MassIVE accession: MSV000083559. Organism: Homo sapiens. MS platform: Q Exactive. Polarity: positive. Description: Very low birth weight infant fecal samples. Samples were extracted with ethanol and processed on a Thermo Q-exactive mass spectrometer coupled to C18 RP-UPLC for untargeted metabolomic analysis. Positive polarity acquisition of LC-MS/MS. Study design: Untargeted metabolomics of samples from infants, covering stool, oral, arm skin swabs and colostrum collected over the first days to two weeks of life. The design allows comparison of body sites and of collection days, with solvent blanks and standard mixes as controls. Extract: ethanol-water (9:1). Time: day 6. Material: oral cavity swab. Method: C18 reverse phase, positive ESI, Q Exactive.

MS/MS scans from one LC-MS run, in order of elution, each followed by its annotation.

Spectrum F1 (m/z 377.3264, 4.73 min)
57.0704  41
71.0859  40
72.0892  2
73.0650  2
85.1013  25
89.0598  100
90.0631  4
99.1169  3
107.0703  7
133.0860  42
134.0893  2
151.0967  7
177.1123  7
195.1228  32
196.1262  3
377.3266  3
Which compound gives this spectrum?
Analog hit: 3,6,9,12-Tetraoxatetracosan-1-ol | CCCCCCCCCCCCOCCOCCOCCOCCO | [M+H]+ | delta +14.0157 | +CH2. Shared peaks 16, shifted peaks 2. That gives C21H44O5 ([M+H]+). Most simply one more CH2 (methylated form or homolog), position undetermined. The scaffold is a hypothesis.
Assigned peaks: 377.3266 = C21H45O5+ precursor | 195.1228 = C8H19O5+ | 151.0967 = C6H15O4+ | 107.0703 = C4H11O3+ | 99.1169 = C7H15+ | 85.1013 = C6H13+ | 73.0650 = C4H9O+ | 71.0859 = C5H11+ | 57.0704 = C4H9+

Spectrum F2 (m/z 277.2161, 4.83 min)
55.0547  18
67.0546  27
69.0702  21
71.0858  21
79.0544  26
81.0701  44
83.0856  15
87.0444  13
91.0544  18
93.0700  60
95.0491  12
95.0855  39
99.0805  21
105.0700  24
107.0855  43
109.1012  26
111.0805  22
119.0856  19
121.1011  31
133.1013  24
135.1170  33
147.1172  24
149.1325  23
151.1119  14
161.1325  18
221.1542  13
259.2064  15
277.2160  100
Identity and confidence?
Ion formula C18H29O2+; adduct and structure open. Estimated probability 1.00.
Assigned peaks: 277.2160 = C18H29O2+ precursor | 259.2064 = C18H27O+ (loss of H2O) | 221.1542 = C14H21O2+ (loss of C4H8) | 161.1325 = C12H17+ | 151.1119 = C10H15O+ | 149.1325 = C11H17+ | 147.1172 = C11H15+ | 135.1170 = C10H15+ | 119.0856 = C9H11+ | 111.0805 = C7H11O+ | 109.1012 = C8H13+ | 107.0855 = C8H11+ | 105.0700 = C8H9+ | 99.0805 = C6H11O+ | 95.0855 = C7H11+ | 95.0491 = C6H7O+ | 93.0700 = C7H9+ | 91.0544 = C7H7+ | 87.0444 = C4H7O2+ | 83.0856 = C6H11+ | 81.0701 = C6H9+ | 79.0544 = C6H7+ | 71.0858 = C5H11+ | 69.0702 = C5H9+ | 67.0546 = C5H7+ | 55.0547 = C4H7+

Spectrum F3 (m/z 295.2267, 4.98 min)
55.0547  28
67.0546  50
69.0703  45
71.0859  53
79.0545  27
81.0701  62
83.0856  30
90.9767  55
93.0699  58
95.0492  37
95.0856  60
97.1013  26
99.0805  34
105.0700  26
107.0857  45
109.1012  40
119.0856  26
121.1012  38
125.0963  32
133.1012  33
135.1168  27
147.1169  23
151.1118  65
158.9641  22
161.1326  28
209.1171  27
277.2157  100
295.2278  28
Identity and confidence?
Ion formula C18H31O3+; adduct and structure open. Estimated probability 1.00.
Assigned peaks: 295.2278 = C18H31O3+ precursor | 277.2157 = C18H29O2+ (loss of H2O) | 209.1171 = C12H17O3+ (loss of C6H14) | 161.1326 = C12H17+ | 151.1118 = C10H15O+ | 147.1169 = C11H15+ | 135.1168 = C10H15+ | 119.0856 = C9H11+ | 109.1012 = C8H13+ | 107.0857 = C8H11+ | 105.0700 = C8H9+ | 99.0805 = C6H11O+ | 97.1013 = C7H13+ | 95.0856 = C7H11+ | 95.0492 = C6H7O+ | 93.0699 = C7H9+ | 83.0856 = C6H11+ | 81.0701 = C6H9+ | 79.0545 = C6H7+ | 71.0859 = C5H11+ | 69.0703 = C5H9+ | 67.0546 = C5H7+ | 55.0547 = C4H7+

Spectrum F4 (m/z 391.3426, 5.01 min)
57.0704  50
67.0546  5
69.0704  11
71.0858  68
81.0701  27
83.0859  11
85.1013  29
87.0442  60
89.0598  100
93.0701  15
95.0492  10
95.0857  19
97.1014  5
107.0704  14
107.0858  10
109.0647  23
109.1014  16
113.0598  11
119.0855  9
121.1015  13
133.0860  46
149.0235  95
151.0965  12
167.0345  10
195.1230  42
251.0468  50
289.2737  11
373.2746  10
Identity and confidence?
Ion C22H47O5+, likely [M+H]+ of C22H46O5; structure open. Likely class: Organooxygen compounds. Estimated probability 0.93.
Candidates for C22H46O5 [M+H]+, with the chance of each: 46% 2-[2-[2-(2-tetradecoxyethoxy)ethoxy]ethoxy]ethanol, CCCCCCCCCCCCCCOCCOCCOCCOCCO | 54% something else
Assigned peaks: 289.2737 = C17H37O3+ | 195.1230 = C8H19O5+ | 151.0965 = C6H15O4+ | 119.0855 = C9H11+ | 113.0598 = C6H9O2+ | 109.1014 = C8H13+ | 109.0647 = C7H9O+ | 107.0858 = C8H11+ | 107.0704 = C4H11O3+ | 97.1014 = C7H13+ | 95.0857 = C7H11+ | 95.0492 = C6H7O+ | 93.0701 = C7H9+ | 87.0442 = C4H7O2+ | 85.1013 = C6H13+ | 83.0859 = C6H11+ | 81.0701 = C6H9+ | 71.0858 = C5H11+ | 69.0704 = C5H9+ | 67.0546 = C5H7+ | 57.0704 = C4H9+

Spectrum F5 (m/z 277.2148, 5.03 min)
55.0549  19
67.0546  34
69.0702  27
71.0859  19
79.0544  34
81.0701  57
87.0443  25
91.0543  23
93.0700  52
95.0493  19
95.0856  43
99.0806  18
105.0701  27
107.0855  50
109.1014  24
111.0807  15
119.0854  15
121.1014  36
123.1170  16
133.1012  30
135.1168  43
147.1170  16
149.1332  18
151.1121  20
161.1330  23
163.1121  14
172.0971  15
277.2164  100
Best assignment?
Ion formula C18H29O2+; adduct and structure open. Estimated probability 1.00. Possibly an in-source product of F3.
Assigned peaks: 277.2164 = C18H29O2+ precursor | 163.1121 = C11H15O+ | 161.1330 = C12H17+ | 151.1121 = C10H15O+ | 149.1332 = C11H17+ | 147.1170 = C11H15+ | 135.1168 = C10H15+ | 123.1170 = C9H15+ | 119.0854 = C9H11+ | 111.0807 = C7H11O+ | 109.1014 = C8H13+ | 107.0855 = C8H11+ | 105.0701 = C8H9+ | 99.0806 = C6H11O+ | 95.0856 = C7H11+ | 95.0493 = C6H7O+ | 93.0700 = C7H9+ | 91.0543 = C7H7+ | 87.0443 = C4H7O2+ | 81.0701 = C6H9+ | 79.0544 = C6H7+ | 71.0859 = C5H11+ | 69.0702 = C5H9+ | 67.0546 = C5H7+ | 55.0549 = C4H7+

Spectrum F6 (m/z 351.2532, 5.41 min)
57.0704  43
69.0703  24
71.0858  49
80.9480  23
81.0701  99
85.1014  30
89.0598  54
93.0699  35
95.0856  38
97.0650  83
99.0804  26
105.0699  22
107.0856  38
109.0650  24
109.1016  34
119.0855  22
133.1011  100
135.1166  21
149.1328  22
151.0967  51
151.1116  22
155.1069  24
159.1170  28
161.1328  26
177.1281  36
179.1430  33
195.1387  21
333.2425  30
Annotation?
Ion C21H35O4+, likely [M+H]+ of C21H34O4; structure open. Estimated probability 0.84.
Assigned peaks: 333.2425 = C21H33O3+ (loss of H2O) | 195.1387 = C12H19O2+ | 179.1430 = C12H19O+ | 177.1281 = C12H17O+ | 161.1328 = C12H17+ | 159.1170 = C12H15+ | 155.1069 = C9H15O2+ | 151.1116 = C10H15O+ | 151.0967 = C6H15O4+ | 149.1328 = C11H17+ | 135.1166 = C10H15+ | 119.0855 = C9H11+ | 109.1016 = C8H13+ | 109.0650 = C7H9O+ | 107.0856 = C8H11+ | 105.0699 = C8H9+ | 99.0804 = C6H11O+ | 97.0650 = C6H9O+ | 95.0856 = C7H11+ | 93.0699 = C7H9+ | 85.1014 = C6H13+ | 81.0701 = C6H9+ | 71.0858 = C5H11+ | 69.0703 = C5H9+ | 57.0704 = C4H9+

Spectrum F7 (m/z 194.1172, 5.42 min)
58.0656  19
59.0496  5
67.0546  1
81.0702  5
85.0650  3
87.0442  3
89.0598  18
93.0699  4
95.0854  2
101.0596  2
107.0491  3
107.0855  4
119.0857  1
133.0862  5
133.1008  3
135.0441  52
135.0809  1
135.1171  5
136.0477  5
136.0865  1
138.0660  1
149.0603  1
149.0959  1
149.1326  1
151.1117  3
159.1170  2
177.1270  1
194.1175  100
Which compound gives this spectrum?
Ion formula C11H16NO2+; adduct and structure open. Estimated probability 1.00.
Candidates for C11H16NO2 [M]+, with the chance of each: 15% (4-carboxyphenyl)methyl-trimethylazanium, C[N+](C)(C)Cc1ccc(C(=O)O)cc1 | 85% something else
Assigned peaks: 194.1175 = C11H16NO2+ precursor | 151.1117 = C10H15O+ (loss of HNCO) | 135.1171 = C10H15+ (loss of CHNO2) | 135.0441 = C8H7O2+ (loss of C3H9N) | 107.0855 = C8H11+ (loss of C3H5NO2) | 107.0491 = C7H7O+ (loss of C4H9NO) | 93.0699 = C7H9+ | 87.0442 = C4H7O2+ | 85.0650 = C5H9O+ | 81.0702 = C6H9+ | 59.0496 = C3H7O+ | 58.0656 = C3H8N+

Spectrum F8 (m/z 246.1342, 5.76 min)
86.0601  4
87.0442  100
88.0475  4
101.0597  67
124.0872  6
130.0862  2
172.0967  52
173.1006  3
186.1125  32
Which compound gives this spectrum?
Ion C11H20NO5+, likely [M+H]+ of C11H19NO5; structure open. Likely class: Carboxylic acids and derivatives. Estimated probability 0.92.
Candidates for C11H19NO5 [M+H]+, with the chance of each: 14% CCC(=O)OCCN(CCOC(C)=O)C(C)=O (in silico) | 5% CCC(=O)N(CCOC(C)=O)CCOC(C)=O (in silico) | 81% something else
Assigned peaks: 186.1125 = C9H16NO3+ (loss of C2H4O2) | 172.0967 = C8H14NO3+ (loss of C3H6O2) | 101.0597 = C5H9O2+ | 87.0442 = C4H7O2+

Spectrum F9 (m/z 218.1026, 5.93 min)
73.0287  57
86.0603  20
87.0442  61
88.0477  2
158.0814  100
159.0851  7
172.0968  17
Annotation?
Ion C9H16NO5+, likely [M+H]+ of C9H15NO5; structure open. Estimated probability 0.80.
Candidates for C9H15NO5 [M+H]+, with the chance of each: 11% 2-[2-acetyloxyethyl(formyl)amino]ethyl acetate, CC(=O)OCCN(C=O)CCOC(C)=O | 89% something else
Assigned peaks: 172.0968 = C8H14NO3+ (loss of CH2O2) | 158.0814 = C7H12NO3+ (loss of C2H4O2) | 87.0442 = C4H7O2+ | 86.0603 = C4H8NO+ | 73.0287 = C3H5O2+

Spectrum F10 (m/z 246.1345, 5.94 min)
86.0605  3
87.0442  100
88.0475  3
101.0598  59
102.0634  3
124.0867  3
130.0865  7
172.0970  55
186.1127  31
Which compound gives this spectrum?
Ion C11H20NO5+, likely [M+H]+ of C11H19NO5; structure open. Estimated probability 0.92.
Candidates for C11H19NO5 [M+H]+, with the chance of each: 14% CCC(=O)OCCN(CCOC(C)=O)C(C)=O (in silico) | 5% CCC(=O)N(CCOC(C)=O)CCOC(C)=O (in silico) | 81% something else
Assigned peaks: 186.1127 = C9H16NO3+ (loss of C2H4O2) | 172.0970 = C8H14NO3+ (loss of C3H6O2) | 130.0865 = C6H12NO2+ | 101.0598 = C5H9O2+ | 87.0442 = C4H7O2+

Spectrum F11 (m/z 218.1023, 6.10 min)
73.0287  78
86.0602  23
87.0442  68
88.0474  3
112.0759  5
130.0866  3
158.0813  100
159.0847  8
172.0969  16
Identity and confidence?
Ion C9H16NO5+, likely [M+H]+ of C9H15NO5; structure open. Estimated probability 0.80.
Candidates for C9H15NO5 [M+H]+, with the chance of each: 11% 2-[2-acetyloxyethyl(formyl)amino]ethyl acetate, CC(=O)OCCN(C=O)CCOC(C)=O | 89% something else
Assigned peaks: 172.0969 = C8H14NO3+ (loss of CH2O2) | 158.0813 = C7H12NO3+ (loss of C2H4O2) | 112.0759 = C6H10NO+ | 87.0442 = C4H7O2+ | 86.0602 = C4H8NO+ | 73.0287 = C3H5O2+

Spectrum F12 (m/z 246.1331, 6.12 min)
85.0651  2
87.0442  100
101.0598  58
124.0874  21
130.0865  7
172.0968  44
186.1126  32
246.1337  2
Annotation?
Ion C11H20NO5+, likely [M+H]+ of C11H19NO5; structure open. Estimated probability 0.92.
Candidates for C11H19NO5 [M+H]+, with the chance of each: 14% CCC(=O)OCCN(CCOC(C)=O)C(C)=O (in silico) | 5% CCC(=O)N(CCOC(C)=O)CCOC(C)=O (in silico) | 81% something else
Assigned peaks: 246.1337 = C11H20NO5+ precursor | 186.1126 = C9H16NO3+ (loss of C2H4O2) | 172.0968 = C8H14NO3+ (loss of C3H6O2) | 130.0865 = C6H12NO2+ | 101.0598 = C5H9O2+ | 87.0442 = C4H7O2+

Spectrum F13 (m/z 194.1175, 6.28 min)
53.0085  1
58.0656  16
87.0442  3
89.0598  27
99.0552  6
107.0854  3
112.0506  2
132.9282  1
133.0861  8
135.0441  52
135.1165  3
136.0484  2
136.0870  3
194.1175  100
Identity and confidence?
Ion formula C11H16NO2+; adduct and structure open. Estimated probability 1.00.
Candidates for C11H16NO2 [M]+, with the chance of each: 15% (4-carboxyphenyl)methyl-trimethylazanium, C[N+](C)(C)Cc1ccc(C(=O)O)cc1 | 85% something else
Assigned peaks: 194.1175 = C11H16NO2+ precursor | 135.1165 = C10H15+ (loss of CHNO2) | 135.0441 = C8H7O2+ (loss of C3H9N) | 107.0854 = C8H11+ (loss of C3H5NO2) | 87.0442 = C4H7O2+ | 58.0656 = C3H8N+

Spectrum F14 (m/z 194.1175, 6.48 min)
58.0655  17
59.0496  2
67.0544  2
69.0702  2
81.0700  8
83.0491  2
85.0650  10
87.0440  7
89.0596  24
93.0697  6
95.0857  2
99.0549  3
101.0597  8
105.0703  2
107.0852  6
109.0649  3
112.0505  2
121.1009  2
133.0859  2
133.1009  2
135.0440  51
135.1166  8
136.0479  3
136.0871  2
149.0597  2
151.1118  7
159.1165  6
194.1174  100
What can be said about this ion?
Ion formula C11H16NO2+; adduct and structure open. Estimated probability 1.00.
Candidates for C11H16NO2 [M]+, with the chance of each: 15% (4-carboxyphenyl)methyl-trimethylazanium, C[N+](C)(C)Cc1ccc(C(=O)O)cc1 | 85% something else
Assigned peaks: 194.1174 = C11H16NO2+ precursor | 151.1118 = C10H15O+ (loss of HNCO) | 135.1166 = C10H15+ (loss of CHNO2) | 135.0440 = C8H7O2+ (loss of C3H9N) | 109.0649 = C7H9O+ (loss of C4H7NO) | 107.0852 = C8H11+ (loss of C3H5NO2) | 101.0597 = C5H9O2+ (loss of C6H7N) | 93.0697 = C7H9+ | 87.0440 = C4H7O2+ | 85.0650 = C5H9O+ | 81.0700 = C6H9+ | 67.0544 = C5H7+ | 59.0496 = C3H7O+ | 58.0655 = C3H8N+

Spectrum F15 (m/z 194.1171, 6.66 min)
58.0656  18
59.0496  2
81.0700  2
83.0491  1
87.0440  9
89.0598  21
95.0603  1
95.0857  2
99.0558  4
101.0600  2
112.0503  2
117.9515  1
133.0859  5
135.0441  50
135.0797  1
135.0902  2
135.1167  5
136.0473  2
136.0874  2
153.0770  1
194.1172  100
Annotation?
Ion formula C11H16NO2+; adduct and structure open. Estimated probability 1.00.
Candidates for C11H16NO2 [M]+, with the chance of each: 15% (4-carboxyphenyl)methyl-trimethylazanium, C[N+](C)(C)Cc1ccc(C(=O)O)cc1 | 85% something else
Assigned peaks: 194.1172 = C11H16NO2+ precursor | 135.1167 = C10H15+ (loss of CHNO2) | 135.0441 = C8H7O2+ (loss of C3H9N) | 87.0440 = C4H7O2+ | 58.0656 = C3H8N+

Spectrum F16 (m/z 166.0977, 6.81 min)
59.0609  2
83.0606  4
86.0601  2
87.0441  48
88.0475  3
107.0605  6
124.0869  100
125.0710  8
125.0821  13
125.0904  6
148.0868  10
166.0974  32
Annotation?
Ion C8H12N3O+, likely [M+H]+ of C8H11N3O; structure open. Estimated probability 0.97.
Candidates for C8H11N3O [M+H]+, with the chance of each: 7% N-(2,5-dimethylpyrimidin-4-yl)acetamide, CC(=O)Nc1nc(C)ncc1C (in silico) | 5% N-(4,6-dimethylpyrimidin-2-yl)acetamide, CC(=O)Nc1nc(C)cc(C)n1 | 88% something else
Assigned peaks: 166.0974 = C8H12N3O+ precursor | 148.0868 = C8H10N3+ (loss of H2O) | 125.0710 = C6H9N2O+ (loss of C2H3N) | 124.0869 = C6H10N3+ (loss of C2H2O) | 107.0605 = C6H7N2+ (loss of C2H5NO) | 83.0606 = C4H7N2+ (loss of C4H5NO)

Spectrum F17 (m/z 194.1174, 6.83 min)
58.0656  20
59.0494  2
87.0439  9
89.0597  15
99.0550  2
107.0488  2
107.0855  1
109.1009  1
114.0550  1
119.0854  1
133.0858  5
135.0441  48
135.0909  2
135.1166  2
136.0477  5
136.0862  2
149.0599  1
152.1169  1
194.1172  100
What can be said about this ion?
Ion formula C11H16NO2+; adduct and structure open. Estimated probability 1.00.
Candidates for C11H16NO2 [M]+, with the chance of each: 15% (4-carboxyphenyl)methyl-trimethylazanium, C[N+](C)(C)Cc1ccc(C(=O)O)cc1 | 85% something else
Assigned peaks: 194.1172 = C11H16NO2+ precursor | 135.1166 = C10H15+ (loss of CHNO2) | 135.0441 = C8H7O2+ (loss of C3H9N) | 87.0439 = C4H7O2+ | 58.0656 = C3H8N+

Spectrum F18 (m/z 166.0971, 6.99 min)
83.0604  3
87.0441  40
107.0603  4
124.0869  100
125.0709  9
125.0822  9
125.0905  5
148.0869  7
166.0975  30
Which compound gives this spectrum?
Ion C8H12N3O+, likely [M+H]+ of C8H11N3O; structure open. Estimated probability 0.97.
Candidates for C8H11N3O [M+H]+, with the chance of each: 7% N-(2,5-dimethylpyrimidin-4-yl)acetamide, CC(=O)Nc1nc(C)ncc1C (in silico) | 5% N-(4,6-dimethylpyrimidin-2-yl)acetamide, CC(=O)Nc1nc(C)cc(C)n1 | 88% something else
Assigned peaks: 166.0975 = C8H12N3O+ precursor | 148.0869 = C8H10N3+ (loss of H2O) | 125.0709 = C6H9N2O+ (loss of C2H3N) | 124.0869 = C6H10N3+ (loss of C2H2O) | 107.0603 = C6H7N2+ (loss of C2H5NO)

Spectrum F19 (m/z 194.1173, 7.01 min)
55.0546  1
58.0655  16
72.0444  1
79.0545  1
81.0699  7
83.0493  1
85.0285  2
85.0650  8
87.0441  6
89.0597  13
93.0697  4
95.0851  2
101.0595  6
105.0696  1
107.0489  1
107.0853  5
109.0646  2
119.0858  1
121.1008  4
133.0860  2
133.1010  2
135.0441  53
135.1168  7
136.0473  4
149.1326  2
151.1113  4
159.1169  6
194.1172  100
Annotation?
Ion formula C11H16NO2+; adduct and structure open. Estimated probability 1.00.
Candidates for C11H16NO2 [M]+, with the chance of each: 15% (4-carboxyphenyl)methyl-trimethylazanium, C[N+](C)(C)Cc1ccc(C(=O)O)cc1 | 85% something else
Assigned peaks: 194.1172 = C11H16NO2+ precursor | 151.1113 = C10H15O+ (loss of HNCO) | 135.1168 = C10H15+ (loss of CHNO2) | 135.0441 = C8H7O2+ (loss of C3H9N) | 107.0853 = C8H11+ (loss of C3H5NO2) | 101.0595 = C5H9O2+ (loss of C6H7N) | 93.0697 = C7H9+ | 87.0441 = C4H7O2+ | 85.0650 = C5H9O+ | 81.0699 = C6H9+ | 58.0655 = C3H8N+

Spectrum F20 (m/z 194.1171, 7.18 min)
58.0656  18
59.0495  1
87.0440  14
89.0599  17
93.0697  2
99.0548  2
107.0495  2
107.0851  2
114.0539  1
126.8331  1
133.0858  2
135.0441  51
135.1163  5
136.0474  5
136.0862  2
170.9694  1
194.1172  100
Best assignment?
Ion formula C11H16NO2+; adduct and structure open. Estimated probability 1.00.
Candidates for C11H16NO2 [M]+, with the chance of each: 15% (4-carboxyphenyl)methyl-trimethylazanium, C[N+](C)(C)Cc1ccc(C(=O)O)cc1 | 85% something else
Assigned peaks: 194.1172 = C11H16NO2+ precursor | 135.1163 = C10H15+ (loss of CHNO2) | 135.0441 = C8H7O2+ (loss of C3H9N) | 87.0440 = C4H7O2+ | 58.0656 = C3H8N+

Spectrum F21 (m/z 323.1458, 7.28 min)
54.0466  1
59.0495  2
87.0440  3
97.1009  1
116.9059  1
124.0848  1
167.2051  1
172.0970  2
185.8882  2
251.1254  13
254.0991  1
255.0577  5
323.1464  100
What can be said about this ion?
Ion C15H24NaO6+, likely [M+Na]+ of C15H24O6; structure open. Another ion of the same compound would help confirm this. Estimated probability 0.91.
Assigned peaks: 323.1464 = C15H24NaO6+ precursor | 251.1254 = C12H20NaO4+ (loss of C3H4O2) | 97.1009 = C7H13+ | 87.0440 = C4H7O2+ | 59.0495 = C3H7O+

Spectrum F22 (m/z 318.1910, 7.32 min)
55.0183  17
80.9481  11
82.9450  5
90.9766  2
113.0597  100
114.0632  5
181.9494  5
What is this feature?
Ion C15H28NO6+, likely [M+NH4]+ of C15H24O6; structure open. Estimated probability 0.98.
Candidates for C15H24O6 [M+NH4]+, with the chance of each: 40% 2-[2-(2-prop-2-enoyloxypropoxy)propoxy]propyl prop-2-enoate, C=CC(=O)OCC(C)OCC(C)OCC(C)OC(=O)C=C | 13% C=CC(=O)OCC(C)OCC(C)OC(C)COC(=O)C=C | 8% C=CC(=O)OC(C)COCC(C)OCC(C)OC(=O)C=C | 3% C=CC(=O)OCC(C)OC(C)COCC(C)OC(=O)C=C | 3% 3-[3-(3-prop-2-enoyloxypropoxy)propoxy]propyl prop-2-enoate, C=CC(=O)OCCCOCCCOCCCOC(=O)C=C | 33% something else
Assigned peaks: 113.0597 = C6H9O2+ | 55.0183 = C3H3O+
